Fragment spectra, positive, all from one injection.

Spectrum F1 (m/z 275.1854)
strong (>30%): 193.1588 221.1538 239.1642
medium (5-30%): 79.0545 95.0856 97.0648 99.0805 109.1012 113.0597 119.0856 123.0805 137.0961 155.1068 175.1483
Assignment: C14H27O5+; most likely C14H26O5 as [M+H]+. No structure assigned. Estimated probability 0.99. tR 6.1 min.
Fragment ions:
  79.0545 C6H7+
  95.0856 C7H11+
  97.0648 C6H9O+
  99.0805 C6H11O+
  109.1012 C8H13+
  113.0597 C6H9O2+
  119.0856 C9H11+
  123.0805 C8H11O+
  137.0961 C9H13O+
  155.1068 C9H15O2+
  175.1483 C13H19+
  193.1588 C13H21O+
  221.1538 C14H21O2+
  239.1642 C14H23O3+

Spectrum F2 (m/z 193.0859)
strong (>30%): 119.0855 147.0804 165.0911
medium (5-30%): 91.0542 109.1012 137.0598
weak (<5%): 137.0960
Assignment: Ion formula C11H13O3+; adduct and structure open. Estimated probability 1.00. tR 5.9 min.
Fragment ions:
  91.0542 C7H7+
  109.1012 C8H13+
  119.0855 C9H11+
  137.0598 C8H9O2+
  137.0960 C9H13O+
  147.0804 C10H11O+
  165.0911 C10H13O2+

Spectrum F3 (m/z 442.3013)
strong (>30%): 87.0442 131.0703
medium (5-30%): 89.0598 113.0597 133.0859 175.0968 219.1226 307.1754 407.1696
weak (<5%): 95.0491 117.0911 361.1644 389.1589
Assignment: C20H44NO9+; most likely C20H40O9 as [M+NH4]+. No structure assigned. Estimated probability 0.96. tR 6.1 min.
Fragment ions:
  87.0442 C4H7O2+
  89.0598 C4H9O2+
  95.0491 C6H7O+
  113.0597 C6H9O2+
  117.0911 C6H13O2+
  131.0703 C6H11O3+
  133.0859 C6H13O3+
  175.0968 C8H15O4+
  219.1226 C10H19O5+

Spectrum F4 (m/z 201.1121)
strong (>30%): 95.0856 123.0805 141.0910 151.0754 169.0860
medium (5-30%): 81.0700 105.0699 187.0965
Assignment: C10H17O4+; most likely C10H16O4 as [M+H]+. No structure assigned. Estimated probability 0.86. tR 5.9 min.
Fragment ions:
  81.0700 C6H9+
  95.0856 C7H11+
  105.0699 C8H9+
  123.0805 C8H11O+
  141.0910 C8H13O2+
  151.0754 C9H11O2+
  169.0860 C9H13O3+
  187.0965 C9H15O4+

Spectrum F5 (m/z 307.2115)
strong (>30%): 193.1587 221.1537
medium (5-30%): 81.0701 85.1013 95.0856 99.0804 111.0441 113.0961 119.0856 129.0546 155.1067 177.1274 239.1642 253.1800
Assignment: Ion formula C15H31O6+; adduct and structure open. This ion alone may not settle the call. Estimated probability 0.96. tR 6.2 min.
Fragment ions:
  81.0701 C6H9+
  85.1013 C6H13+
  95.0856 C7H11+
  99.0804 C6H11O+
  111.0441 C6H7O2+
  113.0961 C7H13O+
  119.0856 C9H11+
  129.0546 C6H9O3+
  155.1067 C9H15O2+
  177.1274 C12H17O+
  193.1587 C13H21O+
  221.1537 C14H21O2+
  239.1642 C14H23O3+
  253.1800 C15H25O3+

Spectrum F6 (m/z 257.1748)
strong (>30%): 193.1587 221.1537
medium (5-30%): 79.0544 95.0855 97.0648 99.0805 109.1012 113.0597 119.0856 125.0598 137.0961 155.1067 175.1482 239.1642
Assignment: Ion formula C14H25O4+; adduct and structure open. Estimated probability 1.00. tR 6.1 min.
Fragment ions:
  79.0544 C6H7+
  95.0855 C7H11+
  97.0648 C6H9O+
  99.0805 C6H11O+
  109.1012 C8H13+
  113.0597 C6H9O2+
  119.0856 C9H11+
  125.0598 C7H9O2+
  137.0961 C9H13O+
  155.1067 C9H15O2+
  175.1482 C13H19+
  193.1587 C13H21O+
  221.1537 C14H21O2+
  239.1642 C14H23O3+

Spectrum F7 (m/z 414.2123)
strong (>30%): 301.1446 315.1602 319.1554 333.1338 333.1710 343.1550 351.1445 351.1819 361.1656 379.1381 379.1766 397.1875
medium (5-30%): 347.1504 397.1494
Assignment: C20H32NO8+; most likely C20H28O8 as [M+NH4]+. No structure assigned. Estimated probability 0.96. tR 6.2 min.
Fragment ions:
  301.1446 C18H21O4+
  315.1602 C19H23O4+
  333.1338 C18H21O6+
  333.1710 C19H25O5+
  343.1550 C20H23O5+
  347.1504 C19H23O6+
  351.1445 C18H23O7+
  361.1656 C20H25O6+
  379.1766 C20H27O7+

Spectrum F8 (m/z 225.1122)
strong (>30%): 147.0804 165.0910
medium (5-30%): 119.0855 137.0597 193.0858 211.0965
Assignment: C12H17O4+; most likely C12H16O4 as [M+H]+. No structure assigned. Estimated probability 0.95. tR 5.9 min.
Fragment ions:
  119.0855 C9H11+
  137.0597 C8H9O2+
  147.0804 C10H11O+
  165.0910 C10H13O2+
  193.0858 C11H13O3+
  211.0965 C11H15O4+

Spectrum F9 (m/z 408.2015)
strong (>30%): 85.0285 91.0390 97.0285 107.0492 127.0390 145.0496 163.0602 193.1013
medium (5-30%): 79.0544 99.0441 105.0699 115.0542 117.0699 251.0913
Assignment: C21H30NO7+; most likely C21H26O7 as [M+NH4]+. No structure assigned. Estimated probability 0.98. tR 6.0 min.
Fragment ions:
  79.0544 C6H7+
  85.0285 C4H5O2+
  91.0390 C3H7O3+
  97.0285 C5H5O2+
  99.0441 C5H7O2+
  105.0699 C8H9+
  107.0492 C7H7O+
  115.0542 C9H7+
  117.0699 C9H9+
  127.0390 C6H7O3+
  145.0496 C6H9O4+
  163.0602 C6H11O5+
  193.1013 C15H13+
  251.0913 C13H15O5+

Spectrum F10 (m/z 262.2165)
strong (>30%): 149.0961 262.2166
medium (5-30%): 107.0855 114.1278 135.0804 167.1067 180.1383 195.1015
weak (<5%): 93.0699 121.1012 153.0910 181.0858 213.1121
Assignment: Ion formula C17H28NO+; adduct and structure open. Estimated probability 1.00. tR 6.4 min.
Fragment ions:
  93.0699 C7H9+
  107.0855 C8H11+
  114.1278 C7H16N+
  121.1012 C9H13+
  135.0804 C9H11O+
  149.0961 C10H13O+
  180.1383 C11H18NO+
  262.2166 C17H28NO+ precursor

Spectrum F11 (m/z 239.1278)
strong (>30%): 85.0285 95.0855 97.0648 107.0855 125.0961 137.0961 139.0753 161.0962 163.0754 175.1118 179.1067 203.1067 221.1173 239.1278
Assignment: C13H19O4+; most likely C13H18O4 as [M+H]+. No structure assigned. Estimated probability 0.96. tR 6.3 min.
Fragment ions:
  85.0285 C4H5O2+
  95.0855 C7H11+
  97.0648 C6H9O+
  107.0855 C8H11+
  125.0961 C8H13O+
  137.0961 C9H13O+
  139.0753 C8H11O2+
  161.0962 C11H13O+
  163.0754 C10H11O2+
  175.1118 C12H15O+
  179.1067 C11H15O2+
  203.1067 C13H15O2+
  221.1173 C13H17O3+
  239.1278 C13H19O4+ precursor

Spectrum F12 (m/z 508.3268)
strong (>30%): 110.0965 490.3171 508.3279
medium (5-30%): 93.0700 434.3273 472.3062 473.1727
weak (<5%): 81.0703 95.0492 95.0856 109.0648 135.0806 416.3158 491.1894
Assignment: Ion formula C28H46NO7+; adduct and structure open. Estimated probability 1.00. tR 6.2 min.
Fragment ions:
  81.0703 C6H9+
  93.0700 C7H9+
  95.0492 C6H7O+
  95.0856 C7H11+
  109.0648 C7H9O+
  110.0965 C7H12N+
  135.0806 C9H11O+
  416.3158 C26H42NO3+
  434.3273 C26H44NO4+
  472.3062 C28H42NO5+
  490.3171 C28H44NO6+
  508.3279 C28H46NO7+ precursor

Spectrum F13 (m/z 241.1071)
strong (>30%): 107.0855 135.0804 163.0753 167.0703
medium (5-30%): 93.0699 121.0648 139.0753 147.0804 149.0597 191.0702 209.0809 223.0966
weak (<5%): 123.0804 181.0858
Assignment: Ion formula C12H17O5+; adduct and structure open. Estimated probability 1.00. tR 6.4 min.
Fragment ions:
  93.0699 C7H9+
  107.0855 C8H11+
  121.0648 C8H9O+
  123.0804 C8H11O+
  135.0804 C9H11O+
  139.0753 C8H11O2+
  147.0804 C10H11O+
  149.0597 C9H9O2+
  163.0753 C10H11O2+
  167.0703 C9H11O3+
  181.0858 C10H13O3+
  191.0702 C11H11O3+
  209.0809 C11H13O4+
  223.0966 C12H15O4+

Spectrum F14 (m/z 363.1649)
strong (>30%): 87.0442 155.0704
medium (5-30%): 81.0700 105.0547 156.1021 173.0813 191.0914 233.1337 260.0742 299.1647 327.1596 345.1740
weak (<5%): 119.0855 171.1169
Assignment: C16H27O9+; most likely C16H26O9 as [M+H]+. No structure assigned. Class: Carboxylic acids and derivatives. Estimated probability 0.97. tR 6.3 min.
Candidates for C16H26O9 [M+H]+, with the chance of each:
  CC(O)CC(=O)OC(C)CC(=O)OC(C)CC(=O)OC(C)CC(=O)O 0.50
  not listed 0.50
Fragment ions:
  81.0700 C6H9+
  87.0442 C4H7O2+
  105.0547 C4H9O3+
  119.0855 C9H11+
  155.0704 C8H11O3+
  171.1169 C13H15+
  173.0813 C8H13O4+
  191.0914 C8H15O5+

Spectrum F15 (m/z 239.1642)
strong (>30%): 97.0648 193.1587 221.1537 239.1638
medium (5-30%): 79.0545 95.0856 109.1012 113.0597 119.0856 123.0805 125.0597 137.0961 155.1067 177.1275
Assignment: Ion formula C14H23O3+; adduct and structure open. Estimated probability 1.00. tR 6.1 min.
Fragment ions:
  79.0545 C6H7+
  95.0856 C7H11+
  97.0648 C6H9O+
  109.1012 C8H13+
  113.0597 C6H9O2+
  119.0856 C9H11+
  123.0805 C8H11O+
  125.0597 C7H9O2+
  137.0961 C9H13O+
  155.1067 C9H15O2+
  177.1275 C12H17O+
  193.1587 C13H21O+
  221.1537 C14H21O2+
  239.1638 C14H23O3+ precursor

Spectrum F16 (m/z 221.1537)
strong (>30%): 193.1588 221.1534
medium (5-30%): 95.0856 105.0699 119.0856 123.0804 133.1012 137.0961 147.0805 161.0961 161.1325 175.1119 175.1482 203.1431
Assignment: Ion formula C14H21O2+; adduct and structure open. Estimated probability 1.00. tR 6.1 min.
Fragment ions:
  95.0856 C7H11+
  105.0699 C8H9+
  119.0856 C9H11+
  123.0804 C8H11O+
  133.1012 C10H13+
  137.0961 C9H13O+
  147.0805 C10H11O+
  161.0961 C11H13O+
  161.1325 C12H17+
  175.1119 C12H15O+
  175.1482 C13H19+
  193.1588 C13H21O+
  203.1431 C14H19O+
  221.1534 C14H21O2+ precursor

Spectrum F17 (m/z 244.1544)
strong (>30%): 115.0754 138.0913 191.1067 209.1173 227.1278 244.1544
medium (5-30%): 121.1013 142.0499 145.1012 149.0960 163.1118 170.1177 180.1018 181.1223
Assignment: Ion formula C12H22NO4+; adduct and structure open. Estimated probability 0.99. tR 6.4 min.
Fragment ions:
  115.0754 C6H11O2+
  121.1013 C9H13+
  138.0913 C8H12NO+
  142.0499 C6H8NO3+
  145.1012 C11H13+
  149.0960 C10H13O+
  163.1118 C11H15O+
  170.1177 C9H16NO2+
  180.1018 C10H14NO2+
  181.1223 C11H17O2+
  191.1067 C12H15O2+
  209.1173 C12H17O3+
  227.1278 C12H19O4+
  244.1544 C12H22NO4+ precursor

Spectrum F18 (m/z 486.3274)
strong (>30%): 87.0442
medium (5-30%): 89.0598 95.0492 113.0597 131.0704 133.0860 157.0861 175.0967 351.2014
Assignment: C22H48NO10+; most likely C22H44O10 as [M+NH4]+. No structure assigned. Estimated probability 0.97. tR 6.2 min.
Fragment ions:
  87.0442 C4H7O2+
  89.0598 C4H9O2+
  95.0492 C6H7O+
  113.0597 C6H9O2+
  131.0704 C6H11O3+
  133.0860 C6H13O3+
  157.0861 C8H13O3+
  175.0967 C8H15O4+

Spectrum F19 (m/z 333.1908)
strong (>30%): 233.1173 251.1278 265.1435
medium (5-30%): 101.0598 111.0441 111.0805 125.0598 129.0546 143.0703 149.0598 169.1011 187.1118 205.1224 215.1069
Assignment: C16H29O7+; most likely C16H28O7 as [M+H]+. No structure assigned. Estimated probability 0.99. tR 6.1 min.
Fragment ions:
  101.0598 C5H9O2+
  111.0441 C6H7O2+
  111.0805 C7H11O+
  125.0598 C7H9O2+
  129.0546 C6H9O3+
  143.0703 C7H11O3+
  149.0598 C9H9O2+
  169.1011 C13H13+
  187.1118 C13H15O+
  205.1224 C13H17O2+
  215.1069 C14H15O2+
  233.1173 C14H17O3+
  251.1278 C14H19O4+
  265.1435 C15H21O4+

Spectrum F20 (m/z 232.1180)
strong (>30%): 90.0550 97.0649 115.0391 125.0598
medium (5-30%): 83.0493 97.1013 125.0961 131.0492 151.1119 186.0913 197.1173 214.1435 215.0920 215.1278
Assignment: Ion formula C10H18NO5+; adduct and structure open. Estimated probability 1.00. tR 5.9 min.
Fragment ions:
  83.0493 C5H7O+
  97.0649 C6H9O+
  97.1013 C7H13+
  115.0391 C5H7O3+
  125.0598 C7H9O2+
  125.0961 C8H13O+
  131.0492 C9H7O+
  215.0920 C10H15O5+

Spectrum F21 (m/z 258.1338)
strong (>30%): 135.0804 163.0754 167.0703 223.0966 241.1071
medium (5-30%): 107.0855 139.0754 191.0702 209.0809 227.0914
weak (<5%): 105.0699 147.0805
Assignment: C12H20NO5+; most likely C12H16O5 as [M+NH4]+. No structure assigned. Estimated probability 0.99. tR 6.3 min.
Fragment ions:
  105.0699 C8H9+
  107.0855 C8H11+
  135.0804 C9H11O+
  139.0754 C8H11O2+
  147.0805 C10H11O+
  163.0754 C10H11O2+
  167.0703 C9H11O3+
  191.0702 C11H11O3+
  209.0809 C11H13O4+
  223.0966 C12H15O4+
  227.0914 C11H15O5+
  241.1071 C12H17O5+

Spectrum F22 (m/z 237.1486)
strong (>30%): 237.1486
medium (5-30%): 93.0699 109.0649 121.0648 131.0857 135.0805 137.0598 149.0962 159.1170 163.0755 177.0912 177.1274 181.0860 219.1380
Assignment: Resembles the [M+H]+ spectrum of parthenolide (C=C1C(=O)OC2C1CCC(C)=CCCC1(C)OC21, m/z 249.1485); the precursor differs by -C. 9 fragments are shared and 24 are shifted. Formula C14H20O3, [M+H]+. Treat the relationship as a lead only. tR 6.2 min.
Fragment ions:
  93.0699 C7H9+
  109.0649 C7H9O+
  121.0648 C8H9O+
  131.0857 C10H11+
  135.0805 C9H11O+
  137.0598 C8H9O2+
  149.0962 C10H13O+
  159.1170 C12H15+
  163.0755 C10H11O2+
  177.0912 C11H13O2+
  177.1274 C12H17O+
  219.1380 C14H19O2+
  237.1486 C14H21O3+ precursor

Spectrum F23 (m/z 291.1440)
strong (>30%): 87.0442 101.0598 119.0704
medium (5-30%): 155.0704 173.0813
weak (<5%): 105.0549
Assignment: C13H23O7+; most likely C13H22O7 as [M+H]+. No structure assigned. Estimated probability 0.98. tR 6.3 min.
Fragment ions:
  87.0442 C4H7O2+
  101.0598 C5H9O2+
  105.0549 C4H9O3+
  119.0704 C5H11O3+
  155.0704 C8H11O3+
  173.0813 C8H13O4+

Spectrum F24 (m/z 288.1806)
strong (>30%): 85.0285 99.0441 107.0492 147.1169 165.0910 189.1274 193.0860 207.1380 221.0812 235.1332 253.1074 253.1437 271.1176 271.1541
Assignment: C14H26NO5+; most likely C14H22O5 as [M+NH4]+. No structure assigned. Estimated probability 0.91. tR 5.9 min.
Fragment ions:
  85.0285 C4H5O2+
  99.0441 C5H7O2+
  107.0492 C7H7O+
  147.1169 C11H15+
  189.1274 C13H17O+
  193.0860 C11H13O3+
  207.1380 C13H19O2+
  235.1332 C14H19O3+
  253.1437 C14H21O4+
  271.1541 C14H23O5+

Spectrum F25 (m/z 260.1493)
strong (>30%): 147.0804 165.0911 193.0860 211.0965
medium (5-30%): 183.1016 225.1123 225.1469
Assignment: Ion formula C12H22NO5+; adduct and structure open. Estimated probability 1.00. tR 6.0 min.
Fragment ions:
  147.0804 C10H11O+
  165.0911 C10H13O2+
  183.1016 C10H15O3+
  193.0860 C11H13O3+
  211.0965 C11H15O4+
  225.1123 C12H17O4+

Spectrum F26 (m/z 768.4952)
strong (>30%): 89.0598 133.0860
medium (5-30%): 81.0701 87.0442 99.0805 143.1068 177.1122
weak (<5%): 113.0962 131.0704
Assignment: C34H74NO17+; most likely C34H70O17 as [M+NH4]+. No structure assigned. Estimated probability 0.92. tR 5.9 min.
Candidates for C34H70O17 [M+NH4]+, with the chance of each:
  CCC(CO)(COCCOCCOCCOCCOCCOCCOCCO)COCCOCCOCCOCCOCCOCCOCCO (in silico) 0.07
  CCC(COCCOCCOCCOCCO)(COCCOCCOCCOCCOCCO)COCCOCCOCCOCCOCCO (in silico) 0.04
  not listed 0.89
Fragment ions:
  81.0701 C6H9+
  87.0442 C4H7O2+
  89.0598 C4H9O2+
  99.0805 C6H11O+
  113.0962 C7H13O+
  131.0704 C6H11O3+
  133.0860 C6H13O3+
  143.1068 C8H15O2+
  177.1122 C8H17O4+

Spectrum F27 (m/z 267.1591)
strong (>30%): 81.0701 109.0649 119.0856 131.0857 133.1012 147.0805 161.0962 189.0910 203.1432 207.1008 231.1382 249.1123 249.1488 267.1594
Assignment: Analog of Damsin (C=C1C(=O)OC2C1CCC(C)C1CCC(=O)C12C); mass difference +18.0106, +H2O. (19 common, 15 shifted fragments) Ion formula C15H23O4+. The formula is firmer than the structure. tR 6.2 min.
Fragment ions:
  81.0701 C6H9+
  109.0649 C7H9O+
  119.0856 C9H11+
  131.0857 C10H11+
  133.1012 C10H13+
  147.0805 C10H11O+
  161.0962 C11H13O+
  189.0910 C12H13O2+
  203.1432 C14H19O+
  207.1008 C12H15O3+
  231.1382 C15H19O2+
  249.1488 C15H21O3+
  267.1594 C15H23O4+ precursor

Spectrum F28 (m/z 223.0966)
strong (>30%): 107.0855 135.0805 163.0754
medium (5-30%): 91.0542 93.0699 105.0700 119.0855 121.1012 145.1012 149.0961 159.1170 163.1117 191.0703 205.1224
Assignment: Ion formula C12H15O4+; adduct and structure open. Estimated probability 1.00. tR 6.4 min.
Fragment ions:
  91.0542 C7H7+
  93.0699 C7H9+
  105.0700 C8H9+
  107.0855 C8H11+
  119.0855 C9H11+
  121.1012 C9H13+
  135.0805 C9H11O+
  145.1012 C11H13+
  149.0961 C10H13O+
  163.0754 C10H11O2+
  191.0703 C11H11O3+

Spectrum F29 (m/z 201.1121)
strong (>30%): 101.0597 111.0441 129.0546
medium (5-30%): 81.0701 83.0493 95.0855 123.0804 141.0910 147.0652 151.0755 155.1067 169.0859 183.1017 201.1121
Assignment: Ion formula C10H17O4+; adduct and structure open. Estimated probability 1.00. tR 6.3 min.
Fragment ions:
  81.0701 C6H9+
  83.0493 C5H7O+
  95.0855 C7H11+
  101.0597 C5H9O2+
  111.0441 C6H7O2+
  123.0804 C8H11O+
  129.0546 C6H9O3+
  141.0910 C8H13O2+
  147.0652 C6H11O4+
  151.0755 C9H11O2+
  155.1067 C9H15O2+
  169.0859 C9H13O3+
  183.1017 C10H15O3+
  201.1121 C10H17O4+ precursor

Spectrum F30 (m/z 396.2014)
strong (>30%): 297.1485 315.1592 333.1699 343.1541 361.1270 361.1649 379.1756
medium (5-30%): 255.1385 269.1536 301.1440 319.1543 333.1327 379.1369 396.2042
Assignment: C20H30NO7+; most likely C20H26O7 as [M+NH4]+. No structure assigned. Estimated probability 0.98. tR 6.4 min.
Fragment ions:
  255.1385 C17H19O2+
  269.1536 C18H21O2+
  297.1485 C19H21O3+
  301.1440 C18H21O4+
  315.1592 C19H23O4+
  319.1543 C18H23O5+
  333.1327 C18H21O6+
  333.1699 C19H25O5+
  343.1541 C20H23O5+
  361.1649 C20H25O6+
  379.1756 C20H27O7+
  396.2042 C20H30NO7+ precursor

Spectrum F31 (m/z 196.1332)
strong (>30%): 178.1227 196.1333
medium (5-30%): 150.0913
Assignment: Ion formula C11H18NO2+; adduct and structure open. Estimated probability 1.00. tR 6.1 min.
Fragment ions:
  150.0913 C9H12NO+
  178.1227 C11H16NO+
  196.1333 C11H18NO2+ precursor

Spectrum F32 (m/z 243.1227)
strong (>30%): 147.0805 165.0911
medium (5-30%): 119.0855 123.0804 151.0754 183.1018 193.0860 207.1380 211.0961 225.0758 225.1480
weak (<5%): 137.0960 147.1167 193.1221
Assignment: C12H19O5+; most likely C12H18O5 as [M+H]+. No structure assigned. Estimated probability 0.95. tR 5.9 min.
Fragment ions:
  119.0855 C9H11+
  123.0804 C8H11O+
  137.0960 C9H13O+
  147.0805 C10H11O+
  147.1167 C11H15+
  151.0754 C9H11O2+
  165.0911 C10H13O2+
  183.1018 C10H15O3+
  193.0860 C11H13O3+
  211.0961 C11H15O4+

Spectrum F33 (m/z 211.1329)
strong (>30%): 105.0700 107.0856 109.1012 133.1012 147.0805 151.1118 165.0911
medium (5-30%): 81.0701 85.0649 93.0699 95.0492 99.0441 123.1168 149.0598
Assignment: Ion formula C12H19O3+; adduct and structure open. Estimated probability 1.00. tR 5.9 min.
Fragment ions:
  81.0701 C6H9+
  85.0649 C5H9O+
  93.0699 C7H9+
  95.0492 C6H7O+
  99.0441 C5H7O2+
  105.0700 C8H9+
  107.0856 C8H11+
  109.1012 C8H13+
  123.1168 C9H15+
  133.1012 C10H13+
  147.0805 C10H11O+
  149.0598 C9H9O2+
  151.1118 C10H15O+
  165.0911 C10H13O2+

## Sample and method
Source given for the study: environmental samples
MS platform: Q Exactive
Study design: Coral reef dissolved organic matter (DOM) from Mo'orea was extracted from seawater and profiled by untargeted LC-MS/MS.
Method: Q Exactive LC-MS/MS, PPL extract
Material: seawater DOM (PPL extract)
Setting: coral reef, Mo'orea
Project: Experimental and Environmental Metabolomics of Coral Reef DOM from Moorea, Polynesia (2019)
